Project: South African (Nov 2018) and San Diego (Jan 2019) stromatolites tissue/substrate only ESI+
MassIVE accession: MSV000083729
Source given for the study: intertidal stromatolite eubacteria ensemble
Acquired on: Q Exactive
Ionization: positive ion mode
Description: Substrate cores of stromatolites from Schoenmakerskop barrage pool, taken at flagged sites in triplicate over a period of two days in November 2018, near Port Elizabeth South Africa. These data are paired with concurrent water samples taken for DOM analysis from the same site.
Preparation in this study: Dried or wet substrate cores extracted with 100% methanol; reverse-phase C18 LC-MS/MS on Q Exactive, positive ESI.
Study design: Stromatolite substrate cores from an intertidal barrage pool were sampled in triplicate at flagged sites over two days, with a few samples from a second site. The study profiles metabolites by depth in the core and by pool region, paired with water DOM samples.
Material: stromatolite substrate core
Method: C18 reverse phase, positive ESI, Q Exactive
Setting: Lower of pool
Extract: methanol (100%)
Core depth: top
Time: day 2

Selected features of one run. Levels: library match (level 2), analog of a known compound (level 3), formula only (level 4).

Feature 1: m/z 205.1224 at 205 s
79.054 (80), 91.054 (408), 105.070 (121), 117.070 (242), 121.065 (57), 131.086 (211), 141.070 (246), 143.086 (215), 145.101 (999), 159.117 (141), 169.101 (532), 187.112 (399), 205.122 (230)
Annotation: Composition C13H17O2+; not identified further. (p = 0.99).
Annotated peaks: m/z 79.054 C6H7+; m/z 91.054 C7H7+; m/z 105.070 C8H9+; m/z 117.070 C9H9+; m/z 121.065 C8H9O+; m/z 131.086 C10H11+; m/z 141.070 C11H9+; m/z 143.086 C11H11+; m/z 145.101 C11H13+; m/z 159.117 C12H15+; m/z 169.101 C13H13+; m/z 187.112 C13H15O+; m/z 205.122 precursor

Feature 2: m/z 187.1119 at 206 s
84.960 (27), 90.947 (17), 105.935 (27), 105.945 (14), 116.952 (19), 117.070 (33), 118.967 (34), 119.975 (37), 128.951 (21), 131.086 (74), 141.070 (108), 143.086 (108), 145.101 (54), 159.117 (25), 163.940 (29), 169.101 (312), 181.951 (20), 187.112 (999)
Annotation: Composition C13H15O+; not identified further. (p = 0.99).
Annotated peaks: m/z 117.070 C9H9+; m/z 131.086 C10H11+; m/z 141.070 C11H9+; m/z 143.086 C11H11+; m/z 145.101 C11H13+; m/z 159.117 C12H15+; m/z 169.101 C13H13+; m/z 187.112 precursor

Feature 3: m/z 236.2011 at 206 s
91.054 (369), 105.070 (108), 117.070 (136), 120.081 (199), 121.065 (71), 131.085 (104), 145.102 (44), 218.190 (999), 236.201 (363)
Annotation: C15H26NO+; most likely C15H25NO as [M+H]+. No structure assigned. Likely class: Benzene and substituted derivatives. (p = 0.99).
Annotated peaks: m/z 91.054 C7H7+; m/z 105.070 C8H9+; m/z 117.070 C9H9+; m/z 120.081 C8H10N+; m/z 121.065 C8H9O+; m/z 218.190 C15H24N+; m/z 236.201 precursor
Candidates for C15H25NO [M+H]+, with the chance of each: 2-amino-1-phenylnonan-3-ol, CCCCCCC(O)C(N)Cc1ccccc1 (0.23); 2-amino-7-methyl-1-phenyloctan-3-ol, CC(C)CCCC(O)C(N)Cc1ccccc1 (0.04); not listed (0.73)

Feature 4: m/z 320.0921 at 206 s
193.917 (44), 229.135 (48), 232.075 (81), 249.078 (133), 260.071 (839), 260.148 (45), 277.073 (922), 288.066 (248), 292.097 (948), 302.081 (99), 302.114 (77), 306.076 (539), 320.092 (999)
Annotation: Composition C19H14NO4+; not identified further. (p = 1.00).
Annotated peaks: m/z 232.075 C16H10NO+; m/z 249.078 C16H11NO2+•; m/z 260.071 C17H10NO2+; m/z 277.073 C17H11NO3+•; m/z 288.066 C18H10NO3+; m/z 292.097 C18H14NO3+; m/z 302.081 C19H12NO3+; m/z 306.076 C18H12NO4+; m/z 320.092 precursor

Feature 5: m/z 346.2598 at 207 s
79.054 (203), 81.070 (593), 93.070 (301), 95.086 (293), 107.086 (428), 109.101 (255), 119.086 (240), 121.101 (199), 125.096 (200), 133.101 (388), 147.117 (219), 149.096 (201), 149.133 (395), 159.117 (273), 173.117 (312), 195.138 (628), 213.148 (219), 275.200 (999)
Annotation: C18H36NO5+; most likely C18H32O5 as [M+NH4]+. No structure assigned. Likely class: Fatty Acyls. (p = 0.98).
Annotated peaks: m/z 79.054 C6H7+; m/z 81.070 C6H9+; m/z 93.070 C7H9+; m/z 95.086 C7H11+; m/z 107.086 C8H11+; m/z 109.101 C8H13+; m/z 119.086 C9H11+; m/z 121.101 C9H13+; m/z 125.096 C8H13O+; m/z 133.101 C10H13+; m/z 147.117 C11H15+; m/z 149.096 C10H13O+; m/z 149.133 C11H17+; m/z 159.117 C12H15+; m/z 173.117 C9H17O3+; m/z 213.148 C12H21O3+; m/z 275.200 C18H27O2+

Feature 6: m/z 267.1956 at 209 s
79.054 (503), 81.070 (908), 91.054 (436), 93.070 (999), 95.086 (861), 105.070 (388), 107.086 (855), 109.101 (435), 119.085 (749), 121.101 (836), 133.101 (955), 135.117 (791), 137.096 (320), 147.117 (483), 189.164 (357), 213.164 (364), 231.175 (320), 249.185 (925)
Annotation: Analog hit: FA 18:2;O3 | [M+H-2H2O]+ | delta -26.0157 | -C2H2. That gives C16H27O3+. The scaffold is a hypothesis.
Annotated peaks: m/z 79.054 C6H7+; m/z 81.070 C6H9+; m/z 91.054 C7H7+; m/z 93.070 C7H9+; m/z 95.086 C7H11+; m/z 105.070 C8H9+; m/z 107.086 C8H11+; m/z 109.101 C8H13+; m/z 119.085 C9H11+; m/z 121.101 C9H13+; m/z 133.101 C10H13+; m/z 135.117 C10H15+; m/z 137.096 C9H13O+; m/z 147.117 C11H15+; m/z 213.164 C16H21+; m/z 231.175 C16H23O+; m/z 249.185 C16H25O2+

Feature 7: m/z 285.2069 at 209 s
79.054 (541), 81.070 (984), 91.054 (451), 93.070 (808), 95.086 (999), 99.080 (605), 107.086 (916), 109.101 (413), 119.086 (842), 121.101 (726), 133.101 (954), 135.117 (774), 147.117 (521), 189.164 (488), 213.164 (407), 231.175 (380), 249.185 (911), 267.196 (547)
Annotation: Composition C16H29O4+; not identified further. (p = 1.00).
Annotated peaks: m/z 79.054 C6H7+; m/z 81.070 C6H9+; m/z 91.054 C7H7+; m/z 93.070 C7H9+; m/z 95.086 C7H11+; m/z 99.080 C6H11O+; m/z 107.086 C8H11+; m/z 109.101 C8H13+; m/z 119.086 C9H11+; m/z 121.101 C9H13+; m/z 133.101 C10H13+; m/z 135.117 C10H15+; m/z 147.117 C11H15+; m/z 189.164 C14H21+; m/z 213.164 C16H21+; m/z 231.175 C16H23O+; m/z 249.185 C16H25O2+; m/z 267.196 C16H27O3+

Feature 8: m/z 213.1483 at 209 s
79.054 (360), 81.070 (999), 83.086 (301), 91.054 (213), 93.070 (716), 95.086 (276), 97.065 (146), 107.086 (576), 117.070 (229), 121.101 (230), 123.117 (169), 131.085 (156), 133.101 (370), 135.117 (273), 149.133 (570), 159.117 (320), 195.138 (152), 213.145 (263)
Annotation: Composition C12H21O3+; not identified further. (p = 1.00).
Annotated peaks: m/z 79.054 C6H7+; m/z 81.070 C6H9+; m/z 83.086 C6H11+; m/z 91.054 C7H7+; m/z 93.070 C7H9+; m/z 95.086 C7H11+; m/z 97.065 C6H9O+; m/z 107.086 C8H11+; m/z 117.070 C9H9+; m/z 121.101 C9H13+; m/z 123.117 C9H15+; m/z 131.085 C10H11+; m/z 133.101 C10H13+; m/z 135.117 C10H15+; m/z 149.133 C11H17+; m/z 159.117 C12H15+; m/z 195.138 C12H19O2+

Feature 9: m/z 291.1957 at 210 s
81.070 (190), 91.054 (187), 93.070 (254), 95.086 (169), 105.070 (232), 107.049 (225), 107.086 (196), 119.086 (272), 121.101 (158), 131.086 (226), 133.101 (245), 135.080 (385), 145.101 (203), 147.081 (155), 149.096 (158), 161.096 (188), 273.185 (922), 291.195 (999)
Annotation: Composition C18H27O3+; not identified further. (p = 1.00).
Annotated peaks: m/z 81.070 C6H9+; m/z 91.054 C7H7+; m/z 93.070 C7H9+; m/z 95.086 C7H11+; m/z 105.070 C8H9+; m/z 107.049 C7H7O+; m/z 107.086 C8H11+; m/z 119.086 C9H11+; m/z 121.101 C9H13+; m/z 131.086 C10H11+; m/z 133.101 C10H13+; m/z 135.080 C9H11O+; m/z 145.101 C11H13+; m/z 147.081 C10H11O+; m/z 149.096 C10H13O+; m/z 161.096 C11H13O+; m/z 273.185 C18H25O2+; m/z 291.195 precursor

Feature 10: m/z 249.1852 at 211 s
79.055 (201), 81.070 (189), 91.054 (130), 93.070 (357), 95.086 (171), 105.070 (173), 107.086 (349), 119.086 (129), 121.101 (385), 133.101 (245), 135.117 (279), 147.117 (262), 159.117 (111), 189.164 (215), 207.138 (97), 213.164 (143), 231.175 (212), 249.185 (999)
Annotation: Composition C16H25O2+; not identified further. (p = 1.00) May be an in-source fragment of 6.
Annotated peaks: m/z 79.055 C6H7+; m/z 81.070 C6H9+; m/z 91.054 C7H7+; m/z 93.070 C7H9+; m/z 95.086 C7H11+; m/z 105.070 C8H9+; m/z 107.086 C8H11+; m/z 119.086 C9H11+; m/z 121.101 C9H13+; m/z 133.101 C10H13+; m/z 135.117 C10H15+; m/z 147.117 C11H15+; m/z 159.117 C12H15+; m/z 189.164 C14H21+; m/z 207.138 C13H19O2+; m/z 213.164 C16H21+; m/z 231.175 C16H23O+; m/z 249.185 precursor

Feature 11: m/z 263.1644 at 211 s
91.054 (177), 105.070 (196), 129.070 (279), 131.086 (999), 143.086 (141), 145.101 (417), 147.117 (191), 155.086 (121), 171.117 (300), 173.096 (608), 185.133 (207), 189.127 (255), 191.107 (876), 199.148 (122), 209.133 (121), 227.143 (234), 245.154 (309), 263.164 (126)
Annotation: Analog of parthenolide (C=C1C(=O)OC2C1CCC(C)=CCCC1(C)OC21); mass difference +14.0157, +CH2. Formula C16H22O3, [M+H]+. The formula is firmer than the structure.
Annotated peaks: m/z 91.054 C7H7+; m/z 105.070 C8H9+; m/z 129.070 C10H9+; m/z 131.086 C10H11+; m/z 143.086 C11H11+; m/z 145.101 C11H13+; m/z 147.117 C11H15+; m/z 171.117 C13H15+; m/z 173.096 C12H13O+; m/z 185.133 C14H17+; m/z 189.127 C13H17O+; m/z 191.107 C12H15O2+; m/z 199.148 C15H19+; m/z 209.133 C16H17+; m/z 227.143 C16H19O+; m/z 245.154 C16H21O2+; m/z 263.164 precursor

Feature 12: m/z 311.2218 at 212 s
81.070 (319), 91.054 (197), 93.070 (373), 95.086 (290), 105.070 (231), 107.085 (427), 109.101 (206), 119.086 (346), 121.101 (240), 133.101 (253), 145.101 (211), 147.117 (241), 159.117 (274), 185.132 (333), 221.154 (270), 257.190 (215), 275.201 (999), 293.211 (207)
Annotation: Composition C18H31O4+; not identified further. Likely class: Fatty Acyls. (p = 1.00).
Annotated peaks: m/z 81.070 C6H9+; m/z 91.054 C7H7+; m/z 93.070 C7H9+; m/z 95.086 C7H11+; m/z 105.070 C8H9+; m/z 107.085 C8H11+; m/z 109.101 C8H13+; m/z 119.086 C9H11+; m/z 121.101 C9H13+; m/z 133.101 C10H13+; m/z 145.101 C11H13+; m/z 147.117 C11H15+; m/z 159.117 C12H15+; m/z 221.154 C14H21O2+; m/z 257.190 C18H25O+; m/z 275.201 C18H27O2+; m/z 293.211 C18H29O3+

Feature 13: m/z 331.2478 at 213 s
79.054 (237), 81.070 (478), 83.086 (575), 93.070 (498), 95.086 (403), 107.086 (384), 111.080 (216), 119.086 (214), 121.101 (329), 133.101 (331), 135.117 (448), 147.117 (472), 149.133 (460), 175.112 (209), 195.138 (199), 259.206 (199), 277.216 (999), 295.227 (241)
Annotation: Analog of 13,14-dihydro Prostaglandin F1-alpha (CCCCCC(O)CCC1C(O)CC(O)C1CCCCCCC(=O)O); mass difference -28.0313, -C2H4. Formula C18H34O5, [M+H]+. The scaffold is a hypothesis.
Annotated peaks: m/z 79.054 C6H7+; m/z 81.070 C6H9+; m/z 83.086 C6H11+; m/z 93.070 C7H9+; m/z 95.086 C7H11+; m/z 107.086 C8H11+; m/z 119.086 C9H11+; m/z 121.101 C9H13+; m/z 133.101 C10H13+; m/z 135.117 C10H15+; m/z 147.117 C11H15+; m/z 149.133 C11H17+; m/z 259.206 C18H27O+; m/z 277.216 C18H29O2+; m/z 295.227 C18H31O3+

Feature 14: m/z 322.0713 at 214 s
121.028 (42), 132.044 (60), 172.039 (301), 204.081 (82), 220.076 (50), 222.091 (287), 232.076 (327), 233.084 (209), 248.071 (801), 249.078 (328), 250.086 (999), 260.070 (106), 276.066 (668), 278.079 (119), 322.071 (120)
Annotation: C18H12NO5+; most likely C18H11NO5 as [M+H]+. No structure assigned. (p = 0.92).
Annotated peaks: m/z 121.028 C7H5O2+; m/z 132.044 C8H6NO+; m/z 172.039 C10H6NO2+; m/z 204.081 C15H10N+; m/z 220.076 C15H10NO+; m/z 222.091 C15H12NO+; m/z 232.076 C16H10NO+; m/z 233.084 C16H11NO+•; m/z 248.071 C16H10NO2+; m/z 249.078 C16H11NO2+•; m/z 250.086 C16H12NO2+; m/z 260.070 C17H10NO2+; m/z 276.066 C17H10NO3+; m/z 322.071 precursor

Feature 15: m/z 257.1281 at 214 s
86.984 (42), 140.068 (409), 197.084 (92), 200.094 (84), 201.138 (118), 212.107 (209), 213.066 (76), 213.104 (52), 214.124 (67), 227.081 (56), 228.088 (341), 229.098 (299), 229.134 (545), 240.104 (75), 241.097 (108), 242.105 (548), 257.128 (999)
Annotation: Composition C15H17N2O2+; not identified further. (p = 1.00).
Annotated peaks: m/z 197.084 C13H11NO+•; m/z 200.094 C12H12N2O+•; m/z 201.138 C13H17N2+; m/z 212.107 C14H14NO+; m/z 213.066 C12H9N2O2+; m/z 227.081 C13H11N2O2+; m/z 229.098 C13H13N2O2+; m/z 229.134 C14H17N2O+; m/z 241.097 C14H13N2O2+; m/z 242.105 C14H14N2O2+•; m/z 257.128 precursor

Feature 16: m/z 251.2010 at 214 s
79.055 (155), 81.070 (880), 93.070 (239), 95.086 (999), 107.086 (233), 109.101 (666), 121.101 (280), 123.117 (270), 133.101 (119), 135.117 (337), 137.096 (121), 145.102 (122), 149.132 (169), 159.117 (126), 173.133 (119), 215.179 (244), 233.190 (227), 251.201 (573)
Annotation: Composition C16H27O2+; not identified further. (p = 1.00).
Annotated peaks: m/z 79.055 C6H7+; m/z 81.070 C6H9+; m/z 93.070 C7H9+; m/z 95.086 C7H11+; m/z 107.086 C8H11+; m/z 109.101 C8H13+; m/z 121.101 C9H13+; m/z 123.117 C9H15+; m/z 133.101 C10H13+; m/z 135.117 C10H15+; m/z 137.096 C9H13O+; m/z 149.132 C11H17+; m/z 173.133 C13H17+; m/z 215.179 C16H23+; m/z 233.190 C16H25O+; m/z 251.201 precursor

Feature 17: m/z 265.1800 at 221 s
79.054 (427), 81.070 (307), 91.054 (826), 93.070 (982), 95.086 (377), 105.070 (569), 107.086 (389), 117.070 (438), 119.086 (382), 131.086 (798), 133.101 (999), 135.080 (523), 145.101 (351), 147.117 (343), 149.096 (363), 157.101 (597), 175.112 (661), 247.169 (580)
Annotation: Composition C16H25O3+; not identified further. (p = 1.00).
Annotated peaks: m/z 79.054 C6H7+; m/z 81.070 C6H9+; m/z 91.054 C7H7+; m/z 93.070 C7H9+; m/z 95.086 C7H11+; m/z 105.070 C8H9+; m/z 107.086 C8H11+; m/z 117.070 C9H9+; m/z 119.086 C9H11+; m/z 131.086 C10H11+; m/z 133.101 C10H13+; m/z 135.080 C9H11O+; m/z 145.101 C11H13+; m/z 147.117 C11H15+; m/z 149.096 C10H13O+; m/z 175.112 C12H15O+; m/z 247.169 C16H23O2+

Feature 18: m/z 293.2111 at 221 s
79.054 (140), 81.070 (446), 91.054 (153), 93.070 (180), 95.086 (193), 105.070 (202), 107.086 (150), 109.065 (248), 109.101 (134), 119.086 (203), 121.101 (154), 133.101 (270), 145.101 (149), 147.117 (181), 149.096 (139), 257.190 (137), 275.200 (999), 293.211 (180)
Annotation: Composition C18H29O3+; not identified further. (p = 0.99).
Annotated peaks: m/z 79.054 C6H7+; m/z 81.070 C6H9+; m/z 91.054 C7H7+; m/z 93.070 C7H9+; m/z 95.086 C7H11+; m/z 105.070 C8H9+; m/z 107.086 C8H11+; m/z 109.065 C7H9O+; m/z 109.101 C8H13+; m/z 119.086 C9H11+; m/z 121.101 C9H13+; m/z 133.101 C10H13+; m/z 145.101 C11H13+; m/z 147.117 C11H15+; m/z 149.096 C10H13O+; m/z 257.190 C18H25O+; m/z 275.200 C18H27O2+; m/z 293.211 precursor
Candidates for C18H28O3 [M+H]+, with the chance of each: FA 18:4+1O, CCC=CCC1C(=O)C=CC1CCCCCCCC(=O)O (0.10); 11-[3-[(Z)-pent-2-enyl]oxiren-2-yl]undec-9-enoic acid, CCC=CCC1=C(CC=CCCCCCCCC(=O)O)O1 (0.06); not listed (0.84)

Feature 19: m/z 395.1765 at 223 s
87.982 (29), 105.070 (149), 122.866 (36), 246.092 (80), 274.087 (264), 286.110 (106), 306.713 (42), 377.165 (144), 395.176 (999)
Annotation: C26H23N2O2+; most likely C26H22N2O2 as [M+H]+. No structure assigned. (p = 0.93).
Annotated peaks: m/z 105.070 C8H9+; m/z 246.092 C17H12NO+; m/z 274.087 C18H12NO2+; m/z 286.110 C19H14N2O+•; m/z 377.165 C26H21N2O+; m/z 395.176 precursor

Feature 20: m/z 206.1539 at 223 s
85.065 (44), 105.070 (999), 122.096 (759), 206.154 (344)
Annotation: C13H20NO+; most likely C13H19NO as [M+H]+. No structure assigned. Likely class: Fatty Acyls. (p = 1.00).
Annotated peaks: m/z 85.065 C5H9O+; m/z 105.070 C8H9+; m/z 122.096 C8H12N+; m/z 206.154 precursor
Candidates for C13H19NO [M+H]+, with the chance of each: N-(2-phenylethyl)pentanamide, CCCCC(=O)NCCc1ccccc1 (0.19); 3-methyl-n-(2-phenylethyl)butanamide, CC(C)CC(=O)NCCc1ccccc1 (0.19); 2-Methylbutyric acid 2-phenylethylamide, CCC(C)C(=O)NCCc1ccccc1 (0.03); not listed (0.59)

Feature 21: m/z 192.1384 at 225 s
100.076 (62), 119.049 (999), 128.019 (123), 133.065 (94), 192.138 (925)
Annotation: Composition C12H18NO+; not identified further. Likely class: Benzene and substituted derivatives. (p = 1.00).
Annotated peaks: m/z 100.076 C5H10NO+; m/z 119.049 C8H7O+; m/z 133.065 C9H9O+; m/z 192.138 precursor

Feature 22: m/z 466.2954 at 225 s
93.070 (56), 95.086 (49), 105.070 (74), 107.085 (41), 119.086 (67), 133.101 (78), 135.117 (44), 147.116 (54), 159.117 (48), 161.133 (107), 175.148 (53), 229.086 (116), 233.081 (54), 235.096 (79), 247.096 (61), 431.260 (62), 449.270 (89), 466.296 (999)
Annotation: Composition C29H40NO4+; not identified further. (p = 0.99).
Annotated peaks: m/z 93.070 C7H9+; m/z 95.086 C7H11+; m/z 105.070 C8H9+; m/z 107.085 C8H11+; m/z 119.086 C9H11+; m/z 133.101 C10H13+; m/z 135.117 C10H15+; m/z 147.116 C11H15+; m/z 159.117 C12H15+; m/z 161.133 C12H17+; m/z 175.148 C13H19+; m/z 229.086 C14H13O3+; m/z 233.081 C13H13O4+; m/z 235.096 C13H15O4+; m/z 247.096 C14H15O4+; m/z 431.260 C29H35O3+; m/z 449.270 C29H37O4+; m/z 466.296 precursor

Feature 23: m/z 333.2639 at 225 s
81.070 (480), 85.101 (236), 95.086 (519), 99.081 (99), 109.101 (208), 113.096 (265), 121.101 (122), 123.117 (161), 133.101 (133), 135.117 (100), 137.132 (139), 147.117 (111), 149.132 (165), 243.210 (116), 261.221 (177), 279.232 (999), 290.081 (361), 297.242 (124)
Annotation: C18H37O5+; most likely C18H36O5 as [M+H]+. No structure assigned. Likely class: Fatty Acyls. (p = 0.95).
Annotated peaks: m/z 81.070 C6H9+; m/z 85.101 C6H13+; m/z 95.086 C7H11+; m/z 99.081 C6H11O+; m/z 109.101 C8H13+; m/z 113.096 C7H13O+; m/z 121.101 C9H13+; m/z 123.117 C9H15+; m/z 133.101 C10H13+; m/z 135.117 C10H15+; m/z 137.132 C10H17+; m/z 147.117 C11H15+; m/z 149.132 C11H17+; m/z 243.210 C18H27+; m/z 261.221 C18H29O+; m/z 279.232 C18H31O2+; m/z 297.242 C18H33O3+
Candidates for C18H36O5 [M+H]+, with the chance of each: CCCCCC(O)C(O)CC(O)CCCCCCCCC(=O)O (in silico) (0.05); 9,10,13-trihydroxystearic acid, CCCCCC(O)CCC(O)C(O)CCCCCCCC(=O)O (0.04); 9,12,13-trihydroxyoctadecanoic acid, CCCCCC(O)C(O)CCC(O)CCCCCCCC(=O)O (in silico) (0.03); not listed (0.88)

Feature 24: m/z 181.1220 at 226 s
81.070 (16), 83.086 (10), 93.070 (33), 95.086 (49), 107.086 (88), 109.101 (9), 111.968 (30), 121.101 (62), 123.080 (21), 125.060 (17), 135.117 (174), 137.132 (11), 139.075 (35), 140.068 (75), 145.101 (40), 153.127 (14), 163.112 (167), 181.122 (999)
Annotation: [M+H]+, C11H16O2, CC1(C)CCCC2(C)OC(=O)C=C12, Dihydroactinidiolide [level 2]. Compound class: Organoheterocyclic compounds > Benzofurans.
Annotated peaks: m/z 81.070 C6H9+; m/z 93.070 C7H9+; m/z 95.086 C7H11+; m/z 107.086 C8H11+; m/z 109.101 C8H13+; m/z 121.101 C9H13+; m/z 123.080 C8H11O+; m/z 125.060 C7H9O2+; m/z 135.117 C10H15+; m/z 137.132 C10H17+; m/z 139.075 C8H11O2+; m/z 145.101 C11H13+; m/z 153.127 C10H17O+; m/z 163.112 C11H15O+; m/z 181.122 precursor

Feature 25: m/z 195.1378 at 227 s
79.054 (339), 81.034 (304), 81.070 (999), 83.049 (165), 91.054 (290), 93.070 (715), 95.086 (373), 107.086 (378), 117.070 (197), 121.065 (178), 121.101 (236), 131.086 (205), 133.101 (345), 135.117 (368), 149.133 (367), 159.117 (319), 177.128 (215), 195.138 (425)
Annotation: Composition C12H19O2+; not identified further. (p = 1.00).
Annotated peaks: m/z 79.054 C6H7+; m/z 81.034 C5H5O+; m/z 81.070 C6H9+; m/z 83.049 C5H7O+; m/z 91.054 C7H7+; m/z 93.070 C7H9+; m/z 95.086 C7H11+; m/z 107.086 C8H11+; m/z 117.070 C9H9+; m/z 121.065 C8H9O+; m/z 121.101 C9H13+; m/z 131.086 C10H11+; m/z 133.101 C10H13+; m/z 135.117 C10H15+; m/z 149.133 C11H17+; m/z 159.117 C12H15+; m/z 177.128 C12H17O+; m/z 195.138 precursor

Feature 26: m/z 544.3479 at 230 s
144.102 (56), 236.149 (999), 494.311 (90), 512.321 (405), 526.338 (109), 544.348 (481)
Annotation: Formula only (level 4): C28H49NO9, [M+H]+.
Annotated peaks: m/z 144.102 C7H14NO2+; m/z 236.149 C10H22NO5+; m/z 494.311 C27H44NO7+; m/z 512.321 C27H46NO8+; m/z 526.338 C28H48NO8+; m/z 544.348 precursor

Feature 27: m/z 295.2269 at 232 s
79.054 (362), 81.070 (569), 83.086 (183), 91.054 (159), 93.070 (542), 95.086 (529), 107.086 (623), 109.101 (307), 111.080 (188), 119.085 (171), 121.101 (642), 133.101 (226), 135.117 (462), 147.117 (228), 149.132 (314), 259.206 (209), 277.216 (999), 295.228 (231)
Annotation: Composition C18H31O3+; not identified further. (p = 1.00).
Annotated peaks: m/z 79.054 C6H7+; m/z 81.070 C6H9+; m/z 83.086 C6H11+; m/z 91.054 C7H7+; m/z 93.070 C7H9+; m/z 95.086 C7H11+; m/z 107.086 C8H11+; m/z 109.101 C8H13+; m/z 111.080 C7H11O+; m/z 119.085 C9H11+; m/z 121.101 C9H13+; m/z 133.101 C10H13+; m/z 135.117 C10H15+; m/z 147.117 C11H15+; m/z 149.132 C11H17+; m/z 259.206 C18H27O+; m/z 277.216 C18H29O2+; m/z 295.228 precursor

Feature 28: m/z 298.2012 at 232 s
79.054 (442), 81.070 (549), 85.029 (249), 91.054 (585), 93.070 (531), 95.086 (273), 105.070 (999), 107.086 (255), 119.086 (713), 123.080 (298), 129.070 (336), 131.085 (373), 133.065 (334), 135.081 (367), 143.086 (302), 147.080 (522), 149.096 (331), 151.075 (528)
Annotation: C16H28NO4+; most likely C16H24O4 as [M+NH4]+. No structure assigned. (p = 0.99).
Annotated peaks: m/z 79.054 C6H7+; m/z 81.070 C6H9+; m/z 85.029 C4H5O2+; m/z 91.054 C7H7+; m/z 93.070 C7H9+; m/z 95.086 C7H11+; m/z 105.070 C8H9+; m/z 107.086 C8H11+; m/z 119.086 C9H11+; m/z 123.080 C8H11O+; m/z 129.070 C10H9+; m/z 131.085 C10H11+; m/z 133.065 C9H9O+; m/z 135.081 C9H11O+; m/z 143.086 C11H11+; m/z 147.080 C10H11O+; m/z 149.096 C10H13O+; m/z 151.075 C9H11O2+

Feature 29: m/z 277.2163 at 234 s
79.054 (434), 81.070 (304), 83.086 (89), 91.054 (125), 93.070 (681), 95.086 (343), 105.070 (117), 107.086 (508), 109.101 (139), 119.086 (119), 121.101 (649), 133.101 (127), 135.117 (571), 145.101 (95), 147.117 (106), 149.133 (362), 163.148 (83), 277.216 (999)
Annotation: Composition C18H29O2+; not identified further. (p = 1.00) Possibly an in-source product of 27.
Annotated peaks: m/z 79.054 C6H7+; m/z 81.070 C6H9+; m/z 83.086 C6H11+; m/z 91.054 C7H7+; m/z 93.070 C7H9+; m/z 95.086 C7H11+; m/z 105.070 C8H9+; m/z 107.086 C8H11+; m/z 109.101 C8H13+; m/z 119.086 C9H11+; m/z 121.101 C9H13+; m/z 133.101 C10H13+; m/z 135.117 C10H15+; m/z 145.101 C11H13+; m/z 147.117 C11H15+; m/z 149.133 C11H17+; m/z 163.148 C12H19+; m/z 277.216 precursor
